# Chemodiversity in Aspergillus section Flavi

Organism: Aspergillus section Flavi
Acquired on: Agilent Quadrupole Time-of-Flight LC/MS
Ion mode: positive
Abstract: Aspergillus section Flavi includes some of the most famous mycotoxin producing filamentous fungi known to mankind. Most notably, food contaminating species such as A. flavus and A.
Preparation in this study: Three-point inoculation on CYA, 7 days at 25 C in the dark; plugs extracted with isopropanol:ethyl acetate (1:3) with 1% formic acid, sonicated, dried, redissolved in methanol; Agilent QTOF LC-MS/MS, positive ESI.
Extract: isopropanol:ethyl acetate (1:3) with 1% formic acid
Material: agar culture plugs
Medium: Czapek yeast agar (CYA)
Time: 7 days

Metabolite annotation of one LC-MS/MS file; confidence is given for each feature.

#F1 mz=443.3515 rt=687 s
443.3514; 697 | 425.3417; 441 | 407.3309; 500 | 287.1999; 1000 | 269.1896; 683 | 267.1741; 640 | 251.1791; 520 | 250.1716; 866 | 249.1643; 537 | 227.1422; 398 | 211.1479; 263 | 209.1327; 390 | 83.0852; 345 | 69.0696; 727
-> Assigned ions: 407.3309 C29H43O+, 287.1999 C19H27O2+, 269.1896 C19H25O+, 69.0696 C5H9+. Composition C29H47O3+; not identified further. Class: Steroids and steroid derivatives. Estimated probability 0.99.

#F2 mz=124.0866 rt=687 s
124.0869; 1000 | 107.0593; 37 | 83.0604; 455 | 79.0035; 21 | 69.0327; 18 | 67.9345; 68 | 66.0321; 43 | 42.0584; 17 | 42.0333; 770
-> Main product ions: 107.0593 C6H7N2+, 83.0604 C4H7N2+, 42.0333 C2H4N+. Composition C6H10N3+; not identified further. Estimated probability 1.00.

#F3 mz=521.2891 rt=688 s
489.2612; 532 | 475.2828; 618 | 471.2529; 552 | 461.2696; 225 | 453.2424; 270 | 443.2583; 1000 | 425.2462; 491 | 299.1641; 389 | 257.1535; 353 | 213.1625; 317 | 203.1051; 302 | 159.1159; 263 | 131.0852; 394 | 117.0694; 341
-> Peaks explained: 475.2828 C31H39O4+, 471.2529 C31H35O4+, 443.2583 C30H35O3+. Tentative composition C32H41O6+. Estimated probability 0.78.

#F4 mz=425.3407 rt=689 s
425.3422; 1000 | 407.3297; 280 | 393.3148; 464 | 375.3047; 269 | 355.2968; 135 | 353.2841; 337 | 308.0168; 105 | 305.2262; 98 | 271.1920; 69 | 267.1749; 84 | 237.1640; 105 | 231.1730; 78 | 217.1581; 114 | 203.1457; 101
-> Composition C29H45O2+; not identified further. Estimated probability 0.99.
Candidates, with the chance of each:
- COC1CC2(C)C(CCC2C(C)C=CC(C)C(C)C)c2cc3c(c(C)c21)CC(O)CC3 as [M+H]+ (30%)
- COC1C=C2C(=CCC3(C)C2CCC3C(C)C=CC(C)C(C)C)C2(C)CCC(O)CC12O as [M+H-H2O]+ (22%)
- COC1CC2=C3C=CC4CC(O)CCC4(C)C3CCC2(C)C1=C(C)C=CC(C)C(C)C as [M+H]+ (7%)
- not listed (41%)

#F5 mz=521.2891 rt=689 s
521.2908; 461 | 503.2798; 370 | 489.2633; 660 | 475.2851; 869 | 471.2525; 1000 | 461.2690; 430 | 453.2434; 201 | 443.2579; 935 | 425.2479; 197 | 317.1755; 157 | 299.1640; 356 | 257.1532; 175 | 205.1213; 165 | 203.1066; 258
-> Composition C32H41O6+; not identified further. Estimated probability 0.92.
